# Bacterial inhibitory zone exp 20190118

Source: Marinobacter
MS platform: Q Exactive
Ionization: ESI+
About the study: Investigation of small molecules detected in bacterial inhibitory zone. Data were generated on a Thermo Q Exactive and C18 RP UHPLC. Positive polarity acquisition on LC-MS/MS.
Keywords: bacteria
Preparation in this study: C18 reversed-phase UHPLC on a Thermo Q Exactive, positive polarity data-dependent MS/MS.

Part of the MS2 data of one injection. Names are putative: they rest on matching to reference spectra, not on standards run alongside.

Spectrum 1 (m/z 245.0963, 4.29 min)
{"peak_list": {"79.0545": 17, "81.0700": 28, "91.0542": 15, "93.0700": 13, "95.0856": 19, "97.0646": 16, "101.0599": 14, "105.0338": [24, "C7H5O+"], "105.0700": 18, "107.0854": 27, "109.0649": 29, "117.0702": 14, "121.1013": 21, "129.0698": [23, "C10H9+"], "131.0854": 15, "143.0854": 18, "157.1010": 20, "163.1484": 14, "169.0865": 23, "169.1013": 57, "181.1009": 17, "183.1172": 16, "199.1488": 19, "202.0779": [121, "C16H10+•"], "209.1326": 28, "215.0858": [41, "C17H11+ loss of CH2O"], "216.0934": 22, "217.1015": [461, "C17H13+ loss of CO"], "226.0780": 30, "227.0860": [146, "C18H11+ loss of H2O"], "227.1077": 18, "227.1434": 144, "228.0936": 24, "230.1093": 24, "231.0804": 14, "245.0963": [999, "precursor"]}}
Call: Composition C18H13O+; not identified further.

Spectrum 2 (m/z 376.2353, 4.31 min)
{"peak_list": {"79.0544": [88, "C6H7+"], "81.0701": [107, "C6H9+"], "85.0650": 34, "91.0542": [47, "C7H7+"], "93.0700": [154, "C7H9+"], "95.0856": [87, "C7H11+"], "97.0648": [89, "C6H9O+"], "99.0441": [45, "C5H7O2+"], "99.0804": 32, "105.0338": 25, "105.0700": [188, "C8H9+"], "107.0855": [74, "C8H11+"], "109.0651": 33, "109.1013": [93, "C8H13+"], "111.0807": [41, "C7H11O+"], "113.0599": [50, "C6H9O2+"], "115.0756": 27, "117.0698": 27, "119.0856": [137, "C9H11+"], "121.1012": [645, "C9H13+"], "123.0804": [85, "C8H11O+"], "125.0958": [62, "C8H13O+"], "131.0854": 24, "132.0446": 33, "133.1013": [228, "C10H13+"], "135.1169": [85, "C10H15+"], "137.0962": 33, "137.1328": 34, "161.1326": [999, "C12H17+"], "179.1432": [218, "C12H19O+"], "183.1017": [55, "C10H15O3+"], "197.1537": 22, "239.1645": [341, "C14H23O3+"], "299.1860": [148, "C16H27O5+ loss of C2H7NO2"], "358.1307": 29, "358.3125": 26}}
Call: Ion C18H34NO7+, likely [M+NH4]+ of C18H30O7; structure open.

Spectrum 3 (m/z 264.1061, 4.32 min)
{"peak_list": {"131.0491": 21, "132.0524": 22, "134.0681": 20, "148.0215": 29, "149.0296": 32, "150.0373": 37, "162.0372": [70, "C9H8NS+"], "218.1001": [214, "C13H16NS+ loss of CH2O2"], "228.0851": [54, "C14H14NS+ loss of 2 H2O"], "246.0951": [999, "C14H16NOS+ loss of H2O"], "264.1056": [671, "precursor"]}}
Call: Ion C14H18NO2S+, likely [M+H]+ of C14H17NO2S; structure open.
Candidates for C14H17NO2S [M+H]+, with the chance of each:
  7-(1,3-benzothiazol-2-yl)heptanoic acid, O=C(O)CCCCCCc1nc2ccccc2s1 (in silico), p=22%
  not listed, p=78%

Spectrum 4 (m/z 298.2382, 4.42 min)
{"peak_list": {"83.0857": [56, "C6H11+"], "98.0965": [51, "C6H12N+"], "100.1121": [136, "C6H14N+"], "107.0856": 21, "135.1168": [46, "C10H15+"], "152.1434": [241, "C10H18N+"], "180.1382": [101, "C11H18NO+"], "198.1489": [999, "C11H20NO2+"], "280.2272": [270, "C17H30NO2+ loss of H2O"], "298.2367": [81, "precursor"]}}
Call: Composition C17H32NO3+; not identified further.

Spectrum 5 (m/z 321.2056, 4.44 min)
{"peak_list": {"79.0544": [468, "C6H7+"], "81.0701": [560, "C6H9+"], "91.0542": [647, "C7H7+"], "93.0699": [815, "C7H9+"], "95.0491": [254, "C6H7O+"], "95.0856": [565, "C7H11+"], "97.0648": [525, "C6H9O+"], "105.0700": [584, "C8H9+"], "107.0856": [706, "C8H11+"], "109.1013": [297, "C8H13+"], "111.0443": [266, "C6H7O2+"], "117.0700": [610, "C9H9+"], "119.0855": [671, "C9H11+"], "121.0649": [285, "C8H9O+"], "121.1013": [384, "C9H13+"], "123.0805": [253, "C8H11O+"], "129.0697": [329, "C10H9+"], "131.0854": [745, "C10H11+"], "133.1013": [999, "C10H13+"], "143.0856": [411, "C11H11+"], "145.1014": [639, "C11H13+"], "147.0804": [251, "C10H11O+"], "147.1167": [509, "C11H15+"], "157.1011": [450, "C12H13+"], "159.1171": [403, "C12H15+"], "169.1012": [233, "C13H13+"], "171.1169": [291, "C13H15+"], "173.1328": [347, "C13H17+"], "183.1165": 432, "185.1326": [539, "C14H17+"], "199.1484": [264, "C15H19+"], "209.1326": [385, "C16H17+"], "225.1641": [316, "C17H21+ loss of C2H8O4"], "227.1429": [296, "C16H19O+ loss of C3H10O3"], "245.1544": [381, "C16H21O2+ loss of C3H8O2"], "321.2042": [536, "precursor"]}}
Call: Ion C19H29O4+, likely [M+H]+ of C19H28O4; structure open.

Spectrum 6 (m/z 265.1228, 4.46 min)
{"peak_list": {"83.0856": 26, "91.0543": [140, "C7H7+"], "105.0698": 22, "111.0260": 25, "115.0543": [62, "C9H7+"], "117.0699": [414, "C9H9+"], "119.0491": 26, "131.0492": [84, "C9H7O+"], "143.0493": [93, "C10H7O+"], "149.0599": [86, "C9H9O2+"], "153.0370": 23, "189.0731": 20, "191.0853": 29, "203.0855": [119, "C16H11+ loss of C2H6O2"], "204.0933": 47, "205.1033": 30, "219.0824": 55, "219.1172": [181, "C17H15+ loss of CH2O2"], "229.1014": [395, "C18H13+ loss of 2 H2O"], "232.0887": 51, "237.0918": 25, "247.0753": 237, "247.1119": [999, "C18H15O+ loss of H2O"], "265.1208": [130, "precursor"]}}
Call: Composition C18H17O2+; not identified further.

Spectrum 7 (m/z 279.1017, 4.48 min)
{"peak_list": {"133.0284": [85, "C8H5O2+"], "205.1013": 24, "215.0856": [170, "C17H11+ loss of CH2O2 + H2O"], "217.1011": 24, "219.0804": 20, "233.0961": [131, "C17H13O+ loss of CH2O2"], "243.0803": [216, "C18H11O+ loss of 2 H2O"], "244.0883": 37, "261.0910": [999, "C18H13O2+ loss of H2O"], "279.1012": [26, "precursor"]}}
Call: Ion C18H15O3+, likely [M+H]+ of C18H14O3; structure open.

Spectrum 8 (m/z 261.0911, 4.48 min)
{"peak_list": {"79.0544": 8, "81.0700": 12, "91.0541": [21, "C7H7+"], "95.0854": 10, "105.0335": [18, "C7H5O+"], "105.0699": 11, "115.0541": [11, "C9H7+"], "117.0699": 15, "119.0853": 13, "123.0802": 8, "129.0698": [11, "C10H9+"], "131.0853": 16, "133.0285": [90, "C8H5O2+"], "139.0212": 9, "143.0856": 14, "145.0648": [10, "C10H9O+"], "145.1009": 10, "157.1012": 9, "183.1172": 9, "185.1325": 8, "201.1283": 10, "202.0780": [30, "C16H10+•"], "205.1013": [32, "C16H13+ loss of C2O2"], "215.0858": [250, "C17H11+ loss of CH2O2"], "216.0935": 7, "217.1017": [57, "C17H13+ loss of CO2"], "219.0802": [20, "C16H11O+ loss of C2H2O"], "233.0962": [149, "C17H13O+ loss of CO"], "233.1333": 7, "237.9081": 8, "243.0804": [257, "C18H11O+ loss of H2O"], "243.1191": 9, "243.1345": 17, "243.1751": 7, "244.0886": [51, "C18H12O+•"], "261.0912": [999, "precursor"]}}
Call: Composition C18H13O2+; not identified further.

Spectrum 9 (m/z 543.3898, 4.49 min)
{"peak_list": {"81.0703": [227, "C6H9+"], "93.0698": [172, "C7H9+"], "95.0855": [188, "C7H11+"], "99.0808": [209, "C6H11O+"], "105.0701": [211, "C8H9+"], "107.0856": [530, "C8H11+"], "109.1013": [374, "C8H13+"], "125.0962": [504, "C8H13O+"], "127.0755": [182, "C7H11O2+"], "127.1118": [823, "C8H15O+"], "133.1013": [143, "C10H13+"], "141.0911": [303, "C8H13O2+"], "143.1066": [317, "C8H15O2+"], "147.1170": [237, "C11H15+"], "149.0964": [462, "C10H13O+"], "151.1119": [172, "C10H15O+"], "155.1067": [658, "C9H15O2+"], "159.1169": [141, "C12H15+"], "163.1119": [453, "C11H15O+"], "165.1276": [552, "C11H17O+"], "175.1483": [352, "C13H19+"], "183.1380": [242, "C11H19O2+"], "193.1588": [831, "C13H21O+"], "203.1433": [159, "C14H19O+"], "211.1691": [443, "C13H23O2+"], "217.1582": [259, "C15H21O+"], "221.1538": [657, "C14H21O2+"], "239.1646": [139, "C14H23O3+"], "249.1855": [244, "C16H25O2+"], "301.2164": 267, "319.2276": 260, "339.1548": 196, "385.2736": 190, "453.3367": [396, "C30H45O3+ loss of H10O5"], "471.3471": [999, "C30H47O4+ loss of H8O4"], "489.3577": [659, "C30H49O5+ loss of 3 H2O"]}}
Call: Ion C30H55O8+, likely [M+H]+ of C30H54O8; structure open.

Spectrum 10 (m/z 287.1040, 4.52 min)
{"peak_list": {"79.0545": [38, "C6H7+"], "81.0700": [60, "C6H9+"], "85.0649": [179, "C5H9O+"], "91.0543": [52, "C7H7+"], "93.0700": [65, "C7H9+"], "95.0857": [93, "C7H11+"], "97.0647": [62, "C6H9O+"], "105.0334": [112, "C7H5O+"], "105.0702": [52, "C8H9+"], "107.0492": [42, "C7H7O+"], "107.0855": [77, "C8H11+"], "109.1011": 52, "117.0699": [37, "C9H9+"], "119.0856": [57, "C9H11+"], "129.0698": [36, "C10H9+"], "131.0854": [54, "C10H11+"], "143.0856": [56, "C11H11+"], "145.1014": [52, "C11H13+"], "147.0805": [37, "C10H11O+"], "149.0962": [40, "C10H13O+"], "155.0468": [405, "C9H8NaO+"], "155.0858": [38, "C12H11+"], "157.1013": [46, "C12H13+"], "161.0591": [36, "C10H9O2+"], "169.1008": [52, "C13H13+"], "171.1169": 54, "181.1013": [66, "C14H13+"], "185.0961": [43, "C13H13O+"], "187.1117": 37, "209.1329": 60, "213.1277": 49, "227.1430": 68, "251.1429": 82, "269.1546": 125, "269.1885": 84, "287.1045": [999, "precursor"]}}
Call: Composition C18H16NaO2+; not identified further. Another ion of the same compound would help confirm this.

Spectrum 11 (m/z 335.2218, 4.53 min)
{"peak_list": {"81.0700": [72, "C6H9+"], "91.0544": [109, "C7H7+"], "93.0702": [66, "C7H9+"], "95.0856": [91, "C7H11+"], "99.0804": 97, "105.0699": [97, "C8H9+"], "107.0853": [63, "C8H11+"], "109.1014": [67, "C8H13+"], "113.0961": 184, "119.0859": [67, "C9H11+"], "131.0854": [94, "C10H11+"], "133.1015": [79, "C10H13+"], "143.0858": [103, "C11H11+"], "145.1011": [86, "C11H13+"], "147.0805": [72, "C10H11O+"], "155.0860": [68, "C12H11+"], "157.1013": [105, "C12H13+"], "159.1174": [78, "C12H15+"], "167.0859": 105, "169.1007": [124, "C13H13+"], "173.1326": [84, "C13H17+"], "183.1174": [92, "C14H15+"], "185.0965": 211, "185.1322": 147, "197.1322": 85, "201.1275": [88, "C14H17O+"], "203.1435": 85, "215.1438": 91, "243.2108": [72, "C18H27+ loss of C2H4O4"], "253.1949": [155, "C19H25+ loss of CH6O4"], "271.2057": [469, "C19H27O+ loss of CH2O2 + H2O"], "281.1902": [175, "C20H25O+ loss of 3 H2O"], "289.2163": [130, "C19H29O2+ loss of CH2O2"], "299.2008": [500, "C20H27O2+ loss of 2 H2O"], "317.2114": [504, "C20H29O3+ loss of H2O"], "335.2188": [999, "precursor"]}}
Call: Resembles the [M+H]+ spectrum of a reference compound (CC(=O)OCC(=CC(=O)O)CCC1C(C=O)=CCC2C(C)(C)CCCC12C, m/z 377.2323); the precursor differs by -C2H2O. That gives C20H30O4 ([M+H]+). The link is tentative.

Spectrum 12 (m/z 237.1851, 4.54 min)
{"peak_list": {"81.0700": [266, "C6H9+"], "91.0543": [374, "C7H7+"], "93.0700": [184, "C7H9+"], "95.0856": [455, "C7H11+"], "97.0649": [161, "C6H9O+"], "105.0698": [253, "C8H9+"], "107.0490": [250, "C7H7O+"], "107.0854": [491, "C8H11+"], "109.1012": [528, "C8H13+"], "111.0807": [259, "C7H11O+"], "119.0857": [298, "C9H11+"], "121.1012": [814, "C9H13+"], "123.0802": [448, "C8H11O+"], "123.1168": [164, "C9H15+"], "125.0959": [183, "C8H13O+"], "131.0855": 191, "133.1010": [261, "C10H13+"], "135.1168": [330, "C10H15+"], "137.0962": [727, "C9H13O+"], "143.0491": 187, "151.1118": [343, "C10H15O+ loss of C5H10O"], "159.1168": [416, "C12H15+ loss of C3H10O2"], "161.1328": [470, "C12H17+ loss of C3H8O2"], "173.1327": [192, "C13H17+ loss of C2H8O2"], "175.1481": [271, "C13H19+ loss of C2H6O2"], "177.1275": [338, "C12H17O+ loss of C3H8O"], "177.1636": [544, "C13H21+ loss of C2H4O2"], "179.0676": 159, "179.1070": [347, "C11H15O2+ loss of C4H10"], "179.1432": [508, "C12H19O+ loss of C3H6O"], "201.1640": [426, "C15H21+ loss of 2 H2O"], "209.0957": 160, "213.9226": 199, "219.0799": 170, "219.1745": [793, "C15H23O+ loss of H2O"], "237.1843": [999, "precursor"]}}
Call: Composition C15H25O2+; not identified further.

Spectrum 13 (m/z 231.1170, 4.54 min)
{"peak_list": {"91.0540": 10, "93.0700": [16, "C7H9+"], "95.0488": 9, "103.0538": 7, "105.0335": 179, "109.1010": 7, "111.0805": 21, "111.1164": 8, "115.0542": [46, "C9H7+"], "117.0697": 9, "121.0645": 9, "129.0697": 8, "131.0853": 7, "153.0700": [29, "C12H9+ loss of C6H6"], "171.1172": 18, "173.0962": 8, "185.1324": 7, "195.1163": 12, "202.0782": 7, "203.0855": [19, "C16H11+ loss of C2H4"], "213.1278": 31, "215.0857": [100, "C17H11+ loss of CH4"], "216.0935": [352, "C17H12+•"], "229.1012": 47, "231.1171": [999, "precursor"]}}
Call: Composition C18H15+; not identified further.

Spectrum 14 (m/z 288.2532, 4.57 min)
{"peak_list": {"85.1013": [28, "C6H13+"], "88.0758": [999, "C4H10NO+"], "106.0863": [423, "C4H12NO2+"], "227.2007": [536, "C14H27O2+ loss of C2H7NO"], "288.2540": [366, "precursor"]}}
Call: Lauryl diethanolamide, C16H33NO3, [M+H]+, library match (level 2). SMILES CCCCCCCCCCCC(=O)N(CCO)CCO Chain, branch and double-bond positions are not determined.

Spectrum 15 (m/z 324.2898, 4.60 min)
{"peak_list": {"79.0544": [55, "C6H7+"], "81.0699": [87, "C6H9+"], "83.0857": [45, "C6H11+"], "85.1012": [32, "C6H13+"], "89.0599": 44, "91.0543": [95, "C7H7+"], "93.0696": [66, "C7H9+"], "95.0856": [135, "C7H11+"], "97.0647": [44, "C6H9O+"], "105.0699": [87, "C8H9+"], "107.0491": [33, "C7H7O+"], "107.0858": [85, "C8H11+"], "109.1012": [76, "C8H13+"], "113.0964": [30, "C7H13O+"], "117.0698": [81, "C9H9+"], "119.0855": [56, "C9H11+"], "121.1011": [103, "C9H13+"], "123.0805": [30, "C8H11O+"], "123.1171": [33, "C9H15+"], "131.0856": [40, "C10H11+"], "133.1012": [57, "C10H13+"], "135.1168": [50, "C10H15+"], "145.1016": [36, "C11H13+"], "147.1169": [44, "C11H15+"], "149.1322": [39, "C11H17+"], "159.1170": [47, "C12H15+"], "161.1323": [30, "C12H17+"], "163.1121": [41, "C11H15O+"], "195.1227": 62, "212.2015": [32, "C13H26NO+"], "261.2209": [44, "C18H29O+ loss of C2H9NO"], "264.1660": 31, "271.2053": 36, "279.2323": [45, "C18H31O2+ loss of C2H7N"], "306.2790": [126, "C20H36NO+ loss of H2O"], "324.2904": [999, "precursor"]}}
Call: Composition C20H38NO2+; not identified further.

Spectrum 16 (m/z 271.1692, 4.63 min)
{"peak_list": {"81.0702": [141, "C6H9+"], "85.0649": [90, "C5H9O+"], "91.0544": [264, "C7H7+"], "93.0699": [75, "C7H9+"], "95.0855": [134, "C7H11+"], "97.0648": [81, "C6H9O+"], "105.0333": [139, "C7H5O+"], "105.0700": [89, "C8H9+"], "107.0855": [98, "C8H11+"], "109.1012": [87, "C8H13+"], "111.0805": [78, "C7H11O+"], "117.0705": [144, "C9H9+"], "119.0857": [100, "C9H11+"], "123.0805": [77, "C8H11O+"], "129.0699": [293, "C10H9+"], "131.0851": [145, "C10H11+"], "133.0645": [75, "C9H9O+"], "133.1014": [116, "C10H13+"], "143.0855": [347, "C11H11+"], "145.1013": [81, "C11H13+"], "155.0856": [999, "C12H11+"], "157.1013": [90, "C12H13+"], "165.0480": 195, "169.1013": [257, "C13H13+"], "171.1167": [142, "C13H15+"], "183.1169": [122, "C14H15+ loss of C4H8O2"], "193.1015": [91, "C15H13+ loss of C3H10O2"], "195.1169": [426, "C15H15+ loss of C3H8O2"], "197.0785": 80, "197.1323": [76, "C15H17+ loss of C3H6O2"], "211.1487": [201, "C16H19+ loss of C2H4O2"], "213.1278": [218, "C15H17O+ loss of C3H6O"], "235.1480": [87, "C18H19+ loss of 2 H2O"], "253.1588": [190, "C18H21O+ loss of H2O"], "253.1950": 91, "271.1678": [511, "precursor"]}}
Call: Composition C18H23O2+; not identified further.

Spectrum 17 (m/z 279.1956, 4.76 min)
{"peak_list": {"81.0701": [332, "C6H9+"], "91.0541": [121, "C7H7+"], "93.0700": [165, "C7H9+"], "95.0856": [364, "C7H11+"], "105.0702": [140, "C8H9+"], "107.0853": [170, "C8H11+"], "109.1011": [226, "C8H13+"], "115.0543": [563, "C9H7+"], "117.0699": [116, "C9H9+"], "119.0853": [137, "C9H11+"], "121.1011": [219, "C9H13+"], "123.0804": [102, "C8H11O+"], "123.1168": [87, "C9H15+"], "131.0856": [406, "C10H11+"], "133.0282": [191, "C8H5O2+"], "133.1010": [188, "C10H13+"], "135.0803": [117, "C9H11O+"], "135.1167": [85, "C10H15+"], "137.0961": [999, "C9H13O+"], "145.1010": [99, "C11H13+"], "147.1167": [93, "C11H15+"], "149.0234": 681, "149.0959": [112, "C10H13O+"], "159.0804": 89, "205.1014": 125, "215.0852": 266, "233.0961": 445, "233.1906": [159, "C16H25O+ loss of CH2O2"], "234.0951": 289, "243.0807": 124, "243.1161": 147, "251.0467": 153, "261.0909": 858, "261.1264": 246, "261.1850": [427, "C17H25O2+ loss of H2O"], "279.1952": [797, "precursor"]}}
Call: Composition C17H27O3+; not identified further.

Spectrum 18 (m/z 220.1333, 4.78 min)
{"peak_list": {"83.0856": [36, "C6H11+"], "95.0491": 25, "120.0444": [27, "C7H6NO+"], "121.0284": [265, "C7H5O2+ loss of C6H13N"], "138.0550": [648, "C7H8NO2+ loss of C6H10"], "220.1334": [999, "precursor"]}}
Call: Ion C13H18NO2+, likely [M+H]+ of C13H17NO2; structure open.
Candidates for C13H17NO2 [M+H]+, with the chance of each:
  N-cyclohexyl-4-hydroxybenzamide, O=C(NC1CCCCC1)c1ccc(O)cc1, p=9%
  N-cyclohexyl-2-hydroxybenzamide, O=C(NC1CCCCC1)c1ccccc1O, p=8%
  not listed, p=83%
